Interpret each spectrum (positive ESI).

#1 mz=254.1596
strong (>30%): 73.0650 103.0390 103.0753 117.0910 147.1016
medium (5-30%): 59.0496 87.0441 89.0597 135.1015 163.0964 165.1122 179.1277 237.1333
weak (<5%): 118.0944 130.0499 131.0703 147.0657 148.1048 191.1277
Composition C10H24NO6+; not identified further. Confidence 1.00. Eluted at 2.2 min.
Assigned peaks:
  59.0496: C3H7O+ loss of C7H17NO5
  73.0650: C4H9O+ loss of C6H15NO5
  87.0441: C4H7O2+ loss of C6H17NO4
  89.0597: C4H9O2+ loss of C6H15NO4
  103.0390: C4H7O3+ loss of C6H17NO3
  103.0753: C5H11O2+ loss of C5H13NO4
  117.0910: C6H13O2+ loss of C4H11NO4
  131.0703: C6H11O3+ loss of C4H13NO3
  135.1015: C6H15O3+ loss of C4H9NO3
  147.1016: C7H15O3+ loss of C3H9NO3
  163.0964: C7H15O4+ loss of C3H9NO2
  165.1122: C7H17O4+ loss of C3H7NO2
  179.1277: C8H19O4+ loss of C2H5NO2
  191.1277: C9H19O4+ loss of CH5NO2
  237.1333: C10H21O6+ loss of NH3

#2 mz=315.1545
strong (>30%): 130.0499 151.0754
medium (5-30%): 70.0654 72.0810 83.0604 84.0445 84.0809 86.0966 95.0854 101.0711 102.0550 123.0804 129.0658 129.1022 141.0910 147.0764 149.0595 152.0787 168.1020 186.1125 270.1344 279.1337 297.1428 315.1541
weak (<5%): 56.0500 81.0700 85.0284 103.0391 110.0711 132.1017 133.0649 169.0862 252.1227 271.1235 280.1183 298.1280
Ion C14H23N2O6+, likely [M+H]+ of C14H22N2O6; structure open. Confidence 0.76. Eluted at 2.2 min.
Assigned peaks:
  70.0654: C4H8N+
  72.0810: C4H10N+
  81.0700: C6H9+
  83.0604: C4H7N2+
  84.0445: C4H6NO+
  84.0809: C5H10N+
  85.0284: C4H5O2+
  86.0966: C5H12N+
  95.0854: C7H11+
  101.0711: C4H9N2O+
  102.0550: C4H8NO2+
  123.0804: C8H11O+ loss of C6H12N2O5
  129.0658: C5H9N2O2+ loss of C9H14O4
  129.1022: C6H13N2O+ loss of C8H10O5
  130.0499: C5H8NO3+ loss of C9H15NO3
  141.0910: C8H13O2+ loss of C6H10N2O4
  147.0764: C5H11N2O3+ loss of C9H12O3
  149.0595: C9H9O2+ loss of C5H14N2O4
  151.0754: C9H11O2+ loss of C5H12N2O4
  168.1020: C9H14NO2+ loss of C5H9NO4
  186.1125: C9H16NO3+ loss of C5H7NO3
  252.1227: C13H18NO4+ loss of CH5NO2
  270.1344: C13H20NO5+ loss of CH3NO
  279.1337: C14H19N2O4+ loss of 2 H2O
  315.1541: C14H23N2O6+ (precursor)

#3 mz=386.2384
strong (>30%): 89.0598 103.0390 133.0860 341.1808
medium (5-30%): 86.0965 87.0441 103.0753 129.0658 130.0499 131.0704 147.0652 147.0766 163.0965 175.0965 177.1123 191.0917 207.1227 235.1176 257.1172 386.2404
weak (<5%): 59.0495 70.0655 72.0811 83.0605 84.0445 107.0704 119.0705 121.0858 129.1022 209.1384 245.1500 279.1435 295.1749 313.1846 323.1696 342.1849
Ion C16H36NO9+, likely [M+NH4]+ of C16H32O9; structure open. Confidence 0.95. Eluted at 2.2 min.
Possible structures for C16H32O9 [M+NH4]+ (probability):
  0.14 CCOC(=O)COCCOCCOCCOCCOCCOCCO
  0.86 other
Assigned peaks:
  87.0441: C4H7O2+
  89.0598: C4H9O2+
  103.0390: C4H7O3+
  103.0753: C5H11O2+
  121.0858: C5H13O3+
  131.0704: C6H11O3+
  133.0860: C6H13O3+
  147.0652: C6H11O4+
  163.0965: C7H15O4+
  175.0965: C8H15O4+
  177.1123: C8H17O4+
  191.0917: C8H15O5+ loss of C8H21NO4
  207.1227: C9H19O5+ loss of C7H17NO4
  295.1749: C13H27O7+ loss of C3H9NO2
  341.1808: C14H29O9+ loss of C2H7N
  386.2404: C16H36NO9+ (precursor)

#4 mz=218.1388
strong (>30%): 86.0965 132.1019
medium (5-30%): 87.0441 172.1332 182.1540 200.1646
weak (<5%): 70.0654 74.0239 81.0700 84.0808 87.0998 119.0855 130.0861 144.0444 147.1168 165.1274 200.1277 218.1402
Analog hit: 3-hydroxybutyroyl 2-aminopentanoic acid | CCCC(NC(=O)CC(C)O)C(=O)O | [M+H]+ | delta +14.0157 | +CH2. Ion C10H20NO4+, neutral C10H19NO4. Treat the relationship as a lead only. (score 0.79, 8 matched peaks). Eluted at 2.3 min.
Assigned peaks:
  74.0239: C2H4NO2+ loss of C8H16O2
  86.0965: C5H12N+ loss of C5H8O4
  87.0441: C4H7O2+ loss of C6H13NO2
  130.0861: C6H12NO2+ loss of C4H8O2
  132.1019: C6H14NO2+ loss of C4H6O2
  172.1332: C9H18NO2+ loss of CH2O2
  200.1277: C10H18NO3+ loss of H2O
  218.1402: C10H20NO4+ (precursor)

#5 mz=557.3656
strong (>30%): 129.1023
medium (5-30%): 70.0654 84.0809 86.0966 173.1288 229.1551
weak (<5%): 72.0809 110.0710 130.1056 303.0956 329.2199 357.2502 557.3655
Composition C26H49N6O7+; not identified further. Confidence 0.99. Eluted at 2.3 min.
Assigned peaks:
  70.0654: C4H8N+
  84.0809: C5H10N+
  86.0966: C5H12N+
  129.1023: C6H13N2O+
  173.1288: C8H17N2O2+
  229.1551: C11H21N2O3+
  557.3655: C26H49N6O7+ (precursor)

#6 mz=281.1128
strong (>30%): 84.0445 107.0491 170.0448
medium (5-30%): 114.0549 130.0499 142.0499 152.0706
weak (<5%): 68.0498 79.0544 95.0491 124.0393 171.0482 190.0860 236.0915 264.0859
Ion C13H17N2O5+, likely [M+H]+ of C13H16N2O5; structure open. Likely class: Carboxylic acids and derivatives. Confidence 0.97. Eluted at 2.3 min.
Possible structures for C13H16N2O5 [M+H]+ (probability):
  0.22 5-amino-5-oxo-2-[(2-phenoxyacetyl)amino]pentanoic acid, NC(=O)CCC(NC(=O)COc1ccccc1)C(=O)O (in silico)
  0.78 other
Assigned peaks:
  79.0544: C6H7+
  84.0445: C4H6NO+ loss of C9H11NO4
  107.0491: C7H7O+ loss of C6H10N2O4
  114.0549: C5H8NO2+ loss of C8H9NO3
  130.0499: C5H8NO3+ loss of C8H9NO2
  142.0499: C6H8NO3+ loss of C7H9NO2
  152.0706: C8H10NO2+ loss of C5H7NO3
  170.0448: C7H8NO4+ loss of C6H9NO
  236.0915: C12H14NO4+ loss of CH3NO

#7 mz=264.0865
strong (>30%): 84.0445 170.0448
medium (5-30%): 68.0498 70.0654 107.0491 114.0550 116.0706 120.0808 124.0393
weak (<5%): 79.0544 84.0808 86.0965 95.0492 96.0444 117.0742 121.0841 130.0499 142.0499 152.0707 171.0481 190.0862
Composition C13H14NO5+; not identified further. This ion alone may not settle the call. Confidence 0.98. Eluted at 2.3 min.
Assigned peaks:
  68.0498: C4H6N+ loss of C9H8O5
  70.0654: C4H8N+ loss of C9H6O5
  84.0445: C4H6NO+ loss of C9H8O4
  107.0491: C7H7O+ loss of C6H7NO4
  114.0550: C5H8NO2+ loss of C8H6O3
  116.0706: C5H10NO2+ loss of C8H4O3
  120.0808: C8H10N+ loss of C5H4O5
  124.0393: C6H6NO2+ loss of C7H8O3
  170.0448: C7H8NO4+ loss of C6H6O
  190.0862: C11H12NO2+ loss of C2H2O3

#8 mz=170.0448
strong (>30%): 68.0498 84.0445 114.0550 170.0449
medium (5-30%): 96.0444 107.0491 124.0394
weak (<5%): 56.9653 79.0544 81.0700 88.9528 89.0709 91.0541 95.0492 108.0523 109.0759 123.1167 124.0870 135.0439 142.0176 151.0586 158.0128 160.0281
Composition C7H8NO4+; not identified further. Confidence 0.98. Eluted at 2.3 min.
Assigned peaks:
  68.0498: C4H6N+ loss of C3H2O4
  79.0544: C6H7+ loss of CHNO4
  84.0445: C4H6NO+ loss of C3H2O3
  95.0492: C6H7O+ loss of CHNO3
  96.0444: C5H6NO+ loss of C2H2O3
  114.0550: C5H8NO2+ loss of C2O2
  124.0394: C6H6NO2+ loss of CH2O2
  170.0449: C7H8NO4+ (precursor)

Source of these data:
Source: Homo sapiens
Acquired on: Q Exactive
Preparation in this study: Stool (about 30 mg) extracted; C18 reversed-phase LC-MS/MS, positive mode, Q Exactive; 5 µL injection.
This injection: clinical group: inflammatory bowel disease; material: feces; method: C18 reversed-phase, positive mode, Q Exactive
Dataset: SEED - Hyperbaric
